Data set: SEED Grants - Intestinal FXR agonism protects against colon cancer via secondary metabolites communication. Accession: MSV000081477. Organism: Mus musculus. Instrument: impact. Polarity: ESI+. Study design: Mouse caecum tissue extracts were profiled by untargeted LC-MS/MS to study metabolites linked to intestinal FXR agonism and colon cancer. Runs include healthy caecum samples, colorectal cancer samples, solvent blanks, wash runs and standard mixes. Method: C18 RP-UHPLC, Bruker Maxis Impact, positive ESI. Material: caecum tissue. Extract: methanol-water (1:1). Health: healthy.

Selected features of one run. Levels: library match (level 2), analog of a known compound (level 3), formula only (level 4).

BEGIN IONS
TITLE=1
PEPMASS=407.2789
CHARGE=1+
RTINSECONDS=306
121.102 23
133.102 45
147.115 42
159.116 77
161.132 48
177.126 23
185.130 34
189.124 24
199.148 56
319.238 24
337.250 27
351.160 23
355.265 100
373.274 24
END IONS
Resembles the [M+H-H2O]+ spectrum of Muricholic acid (CC(CCC(=O)O)C1CCC2C3C(O)C(O)C4CC(O)CCC4(C)C3CCC12C, m/z 391.2843); the precursor differs by +O. 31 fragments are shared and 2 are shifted. Ion formula C24H39O5+. The formula is firmer than the structure.
Peaks: 121.102 C9H13+; 133.102 C10H13+; 147.115 C11H15+; 159.116 C12H15+; 161.132 C12H17+; 177.126 C12H17O+; 185.130 C14H17+; 199.148 C15H19+

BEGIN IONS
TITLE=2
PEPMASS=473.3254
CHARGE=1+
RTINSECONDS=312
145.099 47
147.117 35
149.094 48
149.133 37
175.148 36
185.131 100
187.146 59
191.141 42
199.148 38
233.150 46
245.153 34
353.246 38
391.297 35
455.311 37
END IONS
The ion is C29H45O5+. Estimated probability 0.95.
Possible structures for C29H44O5 [M+H]+ (probability): CC1C(=O)C(O)CC2(C)C1CCC1(C)C2CC=C2C3C(C(=O)O)(CCC(C)C3(C)O)CCC21C, p=0.05; CC1CCC2(C(=O)O)CCC3(C)C(=CCC4C5(C)C(O)C(=O)C(C)(C)C5CCC43C)C2C1(C)O, p=0.04; CC1C(=O)C(O)CC2(C)C1CCC1(C)C2CC=C2C3C(O)C(C)(C)CCC3(C(=O)O)CCC21C, p=0.03; something else, p=0.88
Peaks: 147.117 C11H15+; 149.133 C11H17+; 175.148 C13H19+; 185.131 C14H17+; 187.146 C14H19+; 191.141 C13H19O+; 199.148 C15H19+; 245.153 C16H21O2+; 353.246 C24H33O2+; 391.297 C28H39O+; 455.311 C29H43O4+

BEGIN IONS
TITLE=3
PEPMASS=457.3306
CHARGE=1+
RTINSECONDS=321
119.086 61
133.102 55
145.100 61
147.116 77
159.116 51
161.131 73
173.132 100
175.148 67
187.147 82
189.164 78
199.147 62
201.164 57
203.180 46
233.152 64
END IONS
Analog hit: Bridgesigenin A | CC1(CO)CC2C3=CCC4C5(C)CCC(O)C(C)(C)C5CCC4(C)C3(C)C3CC2(CC1O)C(=O)O3 | [M+H]+ | delta -30.0106 | -CH2O. 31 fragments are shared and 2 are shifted. Ion C29H45O4+, neutral C29H44O4. The link is tentative.
Peaks: 119.086 C9H11+; 133.102 C10H13+; 145.100 C11H13+; 147.116 C11H15+; 159.116 C12H15+; 161.131 C12H17+; 173.132 C13H17+; 175.148 C13H19+; 187.147 C14H19+; 189.164 C14H21+; 199.147 C15H19+; 201.164 C15H21+; 203.180 C15H23+; 233.152 C15H21O2+

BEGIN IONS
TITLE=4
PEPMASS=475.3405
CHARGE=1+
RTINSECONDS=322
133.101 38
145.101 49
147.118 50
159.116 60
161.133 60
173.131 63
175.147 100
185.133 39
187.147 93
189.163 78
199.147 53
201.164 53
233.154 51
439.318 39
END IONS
C29H47O5+; most likely C29H46O5 as [M+H]+. No structure assigned. Likely class: Prenol lipids. Estimated probability 0.92.
Peaks: 133.101 C10H13+; 145.101 C11H13+; 147.118 C11H15+; 159.116 C12H15+; 161.133 C12H17+; 173.131 C13H17+; 175.147 C13H19+; 185.133 C14H17+; 187.147 C14H19+; 189.163 C14H21+; 199.147 C15H19+; 201.164 C15H21+; 233.154 C15H21O2+; 439.318 C29H43O3+

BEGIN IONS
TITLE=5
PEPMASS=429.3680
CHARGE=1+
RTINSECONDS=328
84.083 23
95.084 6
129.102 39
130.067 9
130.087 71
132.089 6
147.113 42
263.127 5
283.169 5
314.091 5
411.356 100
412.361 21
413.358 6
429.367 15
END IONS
C24H49N2O4+; most likely C24H48N2O4 as [M+H]+. No structure assigned. Likely class: Carboxylic acids and derivatives. Estimated probability 0.95.
Possible structures for C24H48N2O4 [M+H]+ (probability): 6-amino-2-(12-hydroxyoctadecanoylamino)hexanoic acid, CCCCCCC(O)CCCCCCCCCCC(=O)NC(CCCCN)C(=O)O, p=0.18; CCCCCCCCCCCCCCCC(O)CC(=O)NC(CCCCN)C(=O)O (in silico), p=0.16; something else, p=0.66
Peaks: 95.084 C7H11+; 129.102 C6H13N2O+; 130.087 C6H12NO2+; 147.113 C6H15N2O2+; 411.356 C24H47N2O3+; 429.367 precursor

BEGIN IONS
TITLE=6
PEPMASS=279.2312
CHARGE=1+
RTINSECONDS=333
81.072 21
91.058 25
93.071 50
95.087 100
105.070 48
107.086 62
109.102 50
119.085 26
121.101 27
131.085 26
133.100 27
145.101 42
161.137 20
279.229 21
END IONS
The ion is C18H31O2+. Likely class: Fatty Acyls. Estimated probability 1.00.
Peaks: 93.071 C7H9+; 95.087 C7H11+; 105.070 C8H9+; 107.086 C8H11+; 109.102 C8H13+; 119.085 C9H11+; 121.101 C9H13+; 131.085 C10H11+; 133.100 C10H13+; 145.101 C11H13+; 279.229 precursor

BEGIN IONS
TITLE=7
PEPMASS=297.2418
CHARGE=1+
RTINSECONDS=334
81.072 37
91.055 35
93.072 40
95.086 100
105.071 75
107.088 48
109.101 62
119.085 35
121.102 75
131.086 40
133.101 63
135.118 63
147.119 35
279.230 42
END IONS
The ion is C18H33O3+. Estimated probability 1.00.
Peaks: 91.055 C7H7+; 95.086 C7H11+; 105.071 C8H9+; 109.101 C8H13+; 119.085 C9H11+; 121.102 C9H13+; 131.086 C10H11+; 133.101 C10H13+; 135.118 C10H15+; 279.230 C18H31O2+

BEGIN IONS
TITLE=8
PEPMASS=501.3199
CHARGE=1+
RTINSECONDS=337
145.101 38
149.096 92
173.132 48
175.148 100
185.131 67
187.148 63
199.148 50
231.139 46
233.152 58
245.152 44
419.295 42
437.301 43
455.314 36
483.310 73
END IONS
The ion is C30H45O6+. Estimated probability 1.00.
Peaks: 145.101 C11H13+; 149.096 C10H13O+; 173.132 C13H17+; 175.148 C13H19+; 185.131 C14H17+; 187.148 C14H19+; 199.148 C15H19+; 231.139 C15H19O2+; 233.152 C15H21O2+; 245.152 C16H21O2+; 419.295 C29H39O2+; 437.301 C29H41O3+; 455.314 C29H43O4+; 483.310 C30H43O5+

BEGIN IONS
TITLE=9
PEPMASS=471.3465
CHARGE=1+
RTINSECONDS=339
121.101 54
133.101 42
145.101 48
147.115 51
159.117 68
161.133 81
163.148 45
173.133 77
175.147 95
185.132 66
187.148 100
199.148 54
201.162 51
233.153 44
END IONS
C30H47O4+; most likely C30H46O4 as [M+H]+. No structure assigned. Likely class: Prenol lipids. Estimated probability 0.93.
Peaks: 121.101 C9H13+; 133.101 C10H13+; 145.101 C11H13+; 147.115 C11H15+; 159.117 C12H15+; 161.133 C12H17+; 163.148 C12H19+; 173.133 C13H17+; 175.147 C13H19+; 185.132 C14H17+; 187.148 C14H19+; 199.148 C15H19+; 201.162 C15H21+; 233.153 C15H21O2+

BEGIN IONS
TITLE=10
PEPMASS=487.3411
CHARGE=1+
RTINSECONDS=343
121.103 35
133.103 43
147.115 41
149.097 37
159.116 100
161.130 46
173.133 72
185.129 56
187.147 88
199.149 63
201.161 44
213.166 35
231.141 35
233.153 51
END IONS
The ion is C30H47O5+. Estimated probability 0.95.
Peaks: 149.097 C10H13O+; 159.116 C12H15+; 173.133 C13H17+; 187.147 C14H19+; 199.149 C15H19+; 201.161 C15H21+; 213.166 C16H21+; 233.153 C15H21O2+

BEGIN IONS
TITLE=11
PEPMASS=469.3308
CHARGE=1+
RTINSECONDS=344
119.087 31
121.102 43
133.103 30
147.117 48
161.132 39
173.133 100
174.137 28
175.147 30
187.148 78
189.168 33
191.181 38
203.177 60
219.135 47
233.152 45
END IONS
The ion is C30H45O4+. Likely class: Prenol lipids. Estimated probability 1.00.
Peaks: 121.102 C9H13+; 133.103 C10H13+; 147.117 C11H15+; 161.132 C12H17+; 173.133 C13H17+; 175.147 C13H19+; 187.148 C14H19+; 233.152 C15H21O2+

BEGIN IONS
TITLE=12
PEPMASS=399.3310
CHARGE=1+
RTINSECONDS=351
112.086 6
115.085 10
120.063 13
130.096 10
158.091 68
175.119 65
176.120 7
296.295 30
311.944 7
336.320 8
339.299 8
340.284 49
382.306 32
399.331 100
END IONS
C21H43N4O3+; most likely C21H42N4O3 as [M+H]+. No structure assigned. Likely class: Carboxylic acids and derivatives. Estimated probability 0.94.
Peaks: 112.086 C5H10N3+; 115.085 C5H11N2O+; 130.096 C5H12N3O+; 158.091 C6H12N3O2+; 175.119 C6H15N4O2+; 296.295 C19H38NO+; 339.299 C20H39N2O2+; 340.284 C20H38NO3+; 382.306 C21H40N3O3+; 399.331 precursor

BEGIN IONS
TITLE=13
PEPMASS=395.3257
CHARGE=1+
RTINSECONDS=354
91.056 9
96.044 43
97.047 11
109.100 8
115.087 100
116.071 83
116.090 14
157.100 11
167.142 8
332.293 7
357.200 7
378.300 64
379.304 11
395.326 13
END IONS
C23H43N2O3+; most likely C23H42N2O3 as [M+H]+. No structure assigned. Likely class: Carboxylic acids and derivatives. Estimated probability 0.85.
Peaks: 96.044 C5H6NO+; 109.100 C8H13+; 115.087 C5H11N2O+; 116.071 C5H10NO2+; 157.100 C12H13+; 167.142 C11H19O+; 332.293 C22H38NO+; 378.300 C23H40NO3+

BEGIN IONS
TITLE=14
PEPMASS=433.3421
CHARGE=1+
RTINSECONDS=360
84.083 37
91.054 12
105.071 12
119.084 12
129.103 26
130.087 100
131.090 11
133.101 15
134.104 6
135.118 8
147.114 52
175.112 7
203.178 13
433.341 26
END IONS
Lipid FA 20:4 amide of lysine (C26H44N2O3, [M+H]+); chains and positions are not fixed. Estimated probability 0.92.
Peaks: 91.054 C7H7+; 105.071 C8H9+; 119.084 C9H11+; 129.103 C6H13N2O+; 130.087 C6H12NO2+; 133.101 C10H13+; 135.118 C10H15+; 147.114 C6H15N2O2+; 175.112 C12H15O+; 203.178 C15H23+

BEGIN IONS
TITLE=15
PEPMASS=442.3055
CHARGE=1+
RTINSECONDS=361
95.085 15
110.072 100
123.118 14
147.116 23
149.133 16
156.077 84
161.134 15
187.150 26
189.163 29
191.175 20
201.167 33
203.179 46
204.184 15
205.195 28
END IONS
The ion is C24H41N3NaO3+. Another ion of the same compound would help confirm this. Estimated probability 0.94.
Peaks: 95.085 C7H11+; 123.118 C9H15+; 149.133 C11H17+; 161.134 C12H17+; 187.150 C14H19+; 203.179 C15H23+; 205.195 C15H25+

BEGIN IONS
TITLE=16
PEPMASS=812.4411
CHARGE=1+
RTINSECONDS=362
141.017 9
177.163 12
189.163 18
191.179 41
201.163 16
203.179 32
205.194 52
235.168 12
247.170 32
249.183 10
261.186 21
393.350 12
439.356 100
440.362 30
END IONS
C41H66NO15+; most likely C41H62O15 as [M+NH4]+. No structure assigned. Likely class: Prenol lipids. Estimated probability 0.92.
Possible structures for C41H62O15 [M+NH4]+ (probability): Betavulgaroside IV, CC1(C)CCC2(C(=O)O)CCC3(C)C(=CCC4C5(C)CCC(OC6OC(C(=O)O)C(O)C(OC(OCC(=O)O)C(O)C(=O)O)C6O)C(C)(C)C5CCC43C)C2C1, p=0.48; CC1C(OC2OC(C(=O)O)C(O)C(O)C2OC2OC(C(=O)O)C(O)C(O)C2O)CCC2(C)C1CCC1(C)C2CC=C2C3CC(C)(C(=O)O)CCC3(C)CCC21C, p=0.09; something else, p=0.43
Peaks: 141.017 C6H5O4+; 177.163 C13H21+; 189.163 C14H21+; 191.179 C14H23+; 201.163 C15H21+; 203.179 C15H23+; 205.194 C15H25+; 235.168 C15H23O2+; 247.170 C16H23O2+; 249.183 C16H25O2+; 261.186 C17H25O2+; 393.350 C29H45+; 439.356 C30H47O2+

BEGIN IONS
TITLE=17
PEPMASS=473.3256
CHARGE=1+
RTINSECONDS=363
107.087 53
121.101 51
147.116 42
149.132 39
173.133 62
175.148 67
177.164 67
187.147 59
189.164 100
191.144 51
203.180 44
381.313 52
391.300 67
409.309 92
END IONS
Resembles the [M+H]+ spectrum of ilexgeninA (CC1CCC2(C(=O)O)CCC3(C)C(=CCC4C5(C)CCC(O)C(C)(C(=O)O)C5CCC43C)C2C1(C)O, m/z 503.3367); the precursor differs by -CH2O. (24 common, 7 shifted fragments) Ion C29H45O5+, neutral C29H44O5. The scaffold is a hypothesis.
Peaks: 107.087 C8H11+; 121.101 C9H13+; 147.116 C11H15+; 149.132 C11H17+; 173.133 C13H17+; 175.148 C13H19+; 177.164 C13H21+; 187.147 C14H19+; 189.164 C14H21+; 191.144 C13H19O+; 391.300 C28H39O+; 409.309 C28H41O2+

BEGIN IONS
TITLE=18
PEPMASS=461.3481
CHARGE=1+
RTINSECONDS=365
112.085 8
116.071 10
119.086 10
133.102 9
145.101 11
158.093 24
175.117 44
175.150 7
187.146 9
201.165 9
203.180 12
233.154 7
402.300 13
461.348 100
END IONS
Tentative: FA 20:4 amide of arginine (C26H44N4O3, [M+H]+). The chain is known only by its carbons and double bonds. Compound class: N-acyl amide.
Peaks: 112.085 C5H10N3+; 116.071 C5H10NO2+; 119.086 C9H11+; 133.102 C10H13+; 145.101 C11H13+; 158.093 C6H12N3O2+; 175.117 C6H15N4O2+; 203.180 C15H23+; 402.300 C25H40NO3+; 461.348 precursor

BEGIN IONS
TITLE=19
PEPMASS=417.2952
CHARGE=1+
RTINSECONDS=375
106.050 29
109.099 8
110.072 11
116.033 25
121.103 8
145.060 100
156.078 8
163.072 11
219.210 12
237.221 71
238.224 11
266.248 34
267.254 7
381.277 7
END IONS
C21H41N2O6+; most likely C21H40N2O6 as [M+H]+. No structure assigned. Estimated probability 0.93.
Possible structures for C21H40N2O6 [M+H]+ (probability): CCCCCCCCCCCCCC(O)CC(=O)NCC(=O)NC(CO)C(=O)O (in silico), p=0.13; CC(C)CCCCCCCCCCC(O)CC(=O)NCC(=O)NC(CO)C(=O)O (in silico), p=0.07; something else, p=0.80
Peaks: 106.050 C3H8NO3+; 109.099 C8H13+; 116.033 C4H6NO3+; 121.103 C9H13+; 145.060 C5H9N2O3+; 163.072 C5H11N2O4+; 219.210 C16H27+; 237.221 C16H29O+; 266.248 C17H32NO+; 381.277 C21H37N2O4+

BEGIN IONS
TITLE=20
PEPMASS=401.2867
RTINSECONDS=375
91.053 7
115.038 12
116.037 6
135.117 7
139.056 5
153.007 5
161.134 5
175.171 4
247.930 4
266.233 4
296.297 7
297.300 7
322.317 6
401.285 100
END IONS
No annotation.

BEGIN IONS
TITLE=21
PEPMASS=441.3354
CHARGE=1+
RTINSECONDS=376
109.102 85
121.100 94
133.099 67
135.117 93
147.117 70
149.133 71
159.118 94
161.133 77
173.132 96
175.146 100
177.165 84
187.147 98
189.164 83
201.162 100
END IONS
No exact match. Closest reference: arjunic acid, CC1(C)CCC2(C(=O)O)CCC3(C)C(=CCC4C5(C)CC(O)C(O)C(C)(C)C5CCC43C)C2C1O ([M+H-H2O]+ 471.3469), shifted by -30.0106 (-CH2O). (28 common, 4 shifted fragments) Ion formula C29H45O3+. The scaffold is a hypothesis.
Peaks: 109.102 C8H13+; 121.100 C9H13+; 133.099 C10H13+; 135.117 C10H15+; 147.117 C11H15+; 149.133 C11H17+; 159.118 C12H15+; 161.133 C12H17+; 173.132 C13H17+; 175.146 C13H19+; 177.165 C13H21+; 187.147 C14H19+; 189.164 C14H21+; 201.162 C15H21+

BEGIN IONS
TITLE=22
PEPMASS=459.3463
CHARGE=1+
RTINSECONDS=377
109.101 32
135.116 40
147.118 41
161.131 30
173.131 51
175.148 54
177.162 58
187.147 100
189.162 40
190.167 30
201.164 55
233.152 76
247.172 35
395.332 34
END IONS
C29H47O4+; most likely C29H46O4 as [M+H]+. No structure assigned. Likely class: Prenol lipids. Estimated probability 0.96.
Peaks: 109.101 C8H13+; 135.116 C10H15+; 147.118 C11H15+; 161.131 C12H17+; 173.131 C13H17+; 175.148 C13H19+; 177.162 C13H21+; 187.147 C14H19+; 189.162 C14H21+; 201.164 C15H21+; 233.152 C15H21O2+; 395.332 C28H43O+

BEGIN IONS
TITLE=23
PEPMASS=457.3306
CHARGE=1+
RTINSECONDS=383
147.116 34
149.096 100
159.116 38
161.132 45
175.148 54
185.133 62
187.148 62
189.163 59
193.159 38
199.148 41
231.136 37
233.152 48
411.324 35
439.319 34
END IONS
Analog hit: Platanic acid | CC(=O)C1CCC2(C(=O)O)CCC3(C)C(CCC4C5(C)CCC(O)C(C)(C)C5CCC43C)C12 | [M+H]+ | delta -2.0157 | -H2. 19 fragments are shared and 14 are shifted. So [M+H]+ of C29H44O4. The scaffold is a hypothesis.
Peaks: 147.116 C11H15+; 159.116 C12H15+; 161.132 C12H17+; 175.148 C13H19+; 185.133 C14H17+; 187.148 C14H19+; 189.163 C14H21+; 199.148 C15H19+; 231.136 C15H19O2+; 233.152 C15H21O2+; 411.324 C28H43O2+; 439.319 C29H43O3+

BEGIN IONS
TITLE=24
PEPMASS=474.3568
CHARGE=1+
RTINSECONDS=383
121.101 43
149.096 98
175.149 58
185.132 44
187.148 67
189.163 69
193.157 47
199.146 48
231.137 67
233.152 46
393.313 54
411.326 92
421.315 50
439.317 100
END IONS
The ion is C29H48NO4+. Estimated probability 1.00.
Peaks: 121.101 C9H13+; 149.096 C10H13O+; 175.149 C13H19+; 185.132 C14H17+; 187.148 C14H19+; 189.163 C14H21+; 193.157 C13H21O+; 199.146 C15H19+; 231.137 C15H19O2+; 233.152 C15H21O2+; 393.313 C28H41O+; 411.326 C28H43O2+; 439.317 C29H43O3+

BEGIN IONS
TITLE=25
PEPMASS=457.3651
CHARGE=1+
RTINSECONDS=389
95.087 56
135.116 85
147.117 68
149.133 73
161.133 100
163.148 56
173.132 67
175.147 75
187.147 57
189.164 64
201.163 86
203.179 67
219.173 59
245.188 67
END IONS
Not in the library, but it fragments like Soyaspongenol C (CC1(C)C=CC2(C)CCC3(C)C(=CCC4C5(C)CCC(O)C(C)(CO)C5CCC43C)C2C1) offset by +15.9949 = +O. (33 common, 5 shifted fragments) So [M+H]+ of C30H48O3. Suggests an extra oxygen (hydroxylated or oxidized form). The link is tentative.
Peaks: 95.087 C7H11+; 135.116 C10H15+; 147.117 C11H15+; 149.133 C11H17+; 161.133 C12H17+; 163.148 C12H19+; 173.132 C13H17+; 175.147 C13H19+; 187.147 C14H19+; 189.164 C14H21+; 201.163 C15H21+; 203.179 C15H23+; 219.173 C15H23O+; 245.188 C17H25O+

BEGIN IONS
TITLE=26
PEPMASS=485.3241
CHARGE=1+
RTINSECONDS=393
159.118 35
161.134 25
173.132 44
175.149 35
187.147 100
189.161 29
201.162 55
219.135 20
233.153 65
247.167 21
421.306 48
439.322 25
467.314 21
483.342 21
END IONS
The ion is C30H45O5+. Likely class: Prenol lipids. Estimated probability 1.00.
Peaks: 159.118 C12H15+; 161.134 C12H17+; 173.132 C13H17+; 175.149 C13H19+; 187.147 C14H19+; 201.162 C15H21+; 233.153 C15H21O2+; 247.167 C16H23O2+; 421.306 C29H41O2+; 439.322 C29H43O3+; 467.314 C30H43O4+

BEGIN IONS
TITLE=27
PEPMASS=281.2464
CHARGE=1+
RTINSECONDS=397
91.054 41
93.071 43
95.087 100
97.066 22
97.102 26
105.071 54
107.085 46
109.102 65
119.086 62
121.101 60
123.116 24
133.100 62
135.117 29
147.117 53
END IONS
The ion is C18H33O2+. Likely class: Fatty Acyls. Estimated probability 1.00.
Peaks: 91.054 C7H7+; 93.071 C7H9+; 95.087 C7H11+; 97.066 C6H9O+; 97.102 C7H13+; 105.071 C8H9+; 107.085 C8H11+; 109.102 C8H13+; 119.086 C9H11+; 121.101 C9H13+; 123.116 C9H15+; 133.100 C10H13+; 135.117 C10H15+; 147.117 C11H15+

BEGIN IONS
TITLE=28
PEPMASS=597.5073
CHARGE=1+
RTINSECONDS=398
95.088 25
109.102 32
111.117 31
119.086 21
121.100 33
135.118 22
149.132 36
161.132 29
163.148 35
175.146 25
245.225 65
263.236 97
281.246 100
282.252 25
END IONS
The ion is C36H69O6+. Estimated probability 0.90.
Peaks: 109.102 C8H13+; 111.117 C8H15+; 119.086 C9H11+; 121.100 C9H13+; 135.118 C10H15+; 149.132 C11H17+; 161.132 C12H17+; 163.148 C12H19+; 245.225 C18H29+; 263.236 C18H31O+; 281.246 C18H33O2+

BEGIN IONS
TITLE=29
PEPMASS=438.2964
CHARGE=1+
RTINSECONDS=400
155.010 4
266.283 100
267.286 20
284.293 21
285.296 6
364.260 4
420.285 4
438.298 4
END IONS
Tentative: LPE O-16:1 (C21H44NO6P, [M+H]+). Belongs to ether lysophosphatidylethanolamine.
Peaks: 155.010 C3H8O5P+; 266.283 C18H36N+; 284.293 C18H38NO+; 364.260 C18H39NO4P+; 420.285 C21H43NO5P+; 438.298 precursor

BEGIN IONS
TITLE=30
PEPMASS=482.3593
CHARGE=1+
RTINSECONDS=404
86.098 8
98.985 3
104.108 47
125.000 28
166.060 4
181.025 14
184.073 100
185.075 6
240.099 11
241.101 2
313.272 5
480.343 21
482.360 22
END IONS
C24H52NO6P, [M+H]+: LPC O-16:0 or an isomer (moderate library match). Branching and the place of the chain on the backbone are not determined. (ether lysophosphatidylcholine).
Peaks: 98.985 H4O4P+; 104.108 C5H14NO+; 125.000 C2H6O4P+; 184.073 C5H15NO4P+; 482.360 precursor

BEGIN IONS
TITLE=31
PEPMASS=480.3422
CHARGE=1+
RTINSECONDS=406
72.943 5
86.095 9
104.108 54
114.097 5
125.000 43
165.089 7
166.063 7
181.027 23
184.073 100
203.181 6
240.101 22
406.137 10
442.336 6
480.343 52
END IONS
C24H51NO6P+; most likely C24H50NO6P as [M+H]+. No structure assigned. Likely class: Glycerophospholipids. Estimated probability 0.94.
Peaks: 86.095 C5H12N+; 104.108 C5H14NO+; 125.000 C2H6O4P+; 166.063 C5H13NO3P+; 184.073 C5H15NO4P+; 203.181 C15H23+; 480.343 precursor

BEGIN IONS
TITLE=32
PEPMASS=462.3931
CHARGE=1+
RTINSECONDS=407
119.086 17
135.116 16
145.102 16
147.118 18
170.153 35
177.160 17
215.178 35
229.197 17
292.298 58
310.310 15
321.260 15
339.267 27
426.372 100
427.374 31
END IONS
C29H52NO3+; most likely C29H51NO3 as [M+H]+. No structure assigned. Likely class: Steroids and steroid derivatives. Estimated probability 0.96.
Peaks: 119.086 C9H11+; 135.116 C10H15+; 145.102 C11H13+; 147.118 C11H15+; 170.153 C10H20NO+; 215.178 C16H23+; 229.197 C17H25+; 292.298 C20H38N+; 310.310 C20H40NO+; 426.372 C29H48NO+

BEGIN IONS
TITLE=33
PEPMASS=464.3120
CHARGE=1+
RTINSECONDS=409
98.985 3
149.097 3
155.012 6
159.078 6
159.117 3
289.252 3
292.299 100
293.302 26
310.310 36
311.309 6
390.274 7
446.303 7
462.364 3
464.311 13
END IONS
C23H47NO6P+; most likely C23H46NO6P as [M+H]+. No structure assigned. Likely class: Glycerophospholipids. Estimated probability 0.97.
Possible structures for C23H46NO6P [M+H]+ (probability): CCCCCC=CCC=CCCCCCCCCNCCOP(=O)(O)OCC(O)CO (in silico), p=0.14; something else, p=0.86
Peaks: 292.299 C20H38N+; 310.310 C20H40NO+; 390.274 C20H41NO4P+; 446.303 C23H45NO5P+; 464.311 precursor
